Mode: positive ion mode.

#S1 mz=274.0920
81.0338 50 C5H5O+
84.0446 382 C4H6NO+
84.0810 54 C5H10N+
97.0285 882 C5H5O2+
109.0285 170 C6H5O2+
114.0550 190 C5H8NO2+
126.0550 35
127.0390 65 C6H7O3+
130.0500 999 C5H8NO3+
142.0502 225 C6H8NO3+
154.0500 107 C7H8NO3+
164.0708 146 C9H10NO2+
180.0655 41 C9H10NO3+ (C2H6O4 lost)
192.0655 252 C10H10NO3+ (CH6O4 lost)
210.0766 42 C10H12NO4+ (CH2O2 + H2O lost)
226.0714 160 C10H12NO5+ (CH4O2 lost)
238.0711 506 C11H12NO5+ (2 H2O lost)
256.0817 218 C11H14NO6+ (H2O lost)
274.0916 82 C11H16NO7+ precursor
Assignment: Ion formula C11H16NO7+; adduct and structure open. Likely class: Carboxylic acids and derivatives. RT = 3.1 min.
Chance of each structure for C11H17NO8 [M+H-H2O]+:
- N-Fructosyl pyroglutamate, O=C(O)C1CCC(=O)N1CC1(O)OC(CO)C(O)C1O: 12%
- O=C(O)C1CCC(=O)N1CC1(O)OCC(O)C(O)C1O: 7%
- O=C(CN1C(=O)CCC1C(=O)O)C(O)C(O)C(O)CO: 4%
- other: 77%

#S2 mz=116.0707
70.0655 145 C4H8N+ (CH2O2 lost)
71.0495 205 C4H7O+ (CH3NO lost)
72.9375 43
74.9378 312
75.0264 56
84.0446 999 C4H6NO+ (CH4O lost)
90.9478 23
92.9482 226
93.0367 305
99.0441 124 C5H7O2+ (NH3 lost)
110.9587 89
116.0707 111 C5H10NO2+ precursor
Assignment: Ion C5H10NO2+, likely [M+H]+ of C5H9NO2; structure open. RT = 3.0 min.
Chance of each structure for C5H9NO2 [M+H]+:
- 2-methoxy-3,4-dihydro-2H-pyrrol-5-ol, COC1CCC(O)=N1: 24%
- other: 76%

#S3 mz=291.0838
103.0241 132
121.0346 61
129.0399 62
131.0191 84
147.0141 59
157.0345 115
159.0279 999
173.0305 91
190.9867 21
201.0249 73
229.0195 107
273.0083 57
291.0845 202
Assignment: Not annotated. RT = 3.0 min

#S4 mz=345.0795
97.0263 8
112.1119 14
139.0002 70 C4H4NaO4+
153.0159 17 C5H6NaO4+
153.0523 23 C6H10NaO3+
162.9999 11
169.0474 13 C6H10NaO4+
187.0576 9
211.0578 76 C8H12NaO5+
229.0684 269 C8H14NaO6+
327.0685 335 C12H16NaO9+ (H2O lost)
345.0795 999 C12H18NaO10+ precursor
Assignment: Ion C12H18NaO10+, likely [M+Na]+ of C12H18O10; structure open. RT = 2.9 min.
Chance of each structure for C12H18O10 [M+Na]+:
- Lepidimoic acid, CC1OC(O)C(OC2OC(C(=O)O)=CC(O)C2O)C(O)C1O: 37%
- CC(O)C(O)C(O)C(C=O)OC1OC(C(=O)O)=CC(O)C1O: 14%
- CC(O)C1OC(O)C(OC2OC(C(=O)O)=CC(O)C2O)C1O: 4%
- other: 45%

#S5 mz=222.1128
84.0445 12
91.0543 383 C7H7+
107.0491 65 C7H7O+
118.0413 120 C8H6O+•
119.0492 588 C8H7O+
121.0650 17
135.0440 344 C8H7O2+ (C4H9NO lost)
135.0684 17
148.0371 15
162.0547 13
162.0913 14
163.0390 188 C9H7O3+ (C3H9N lost)
176.0706 16
178.0482 13
178.1228 469 C11H16NO+ (CO2 lost)
204.0657 14
222.1129 999 C12H16NO3+ precursor
Assignment: Ion formula C12H16NO3+; adduct and structure open. RT = 3.0 min

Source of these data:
Organism or sample type: Solanum lycopersicum
Mass spectrometer: Q Exactive
Time: 1 days post planting
Extract: methanol-water (1:1)
Method: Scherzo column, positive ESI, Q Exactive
Material: Seedling
Study: Tomato Endophyte Positive Mode
Tags: Tomato, Endophyte
Repository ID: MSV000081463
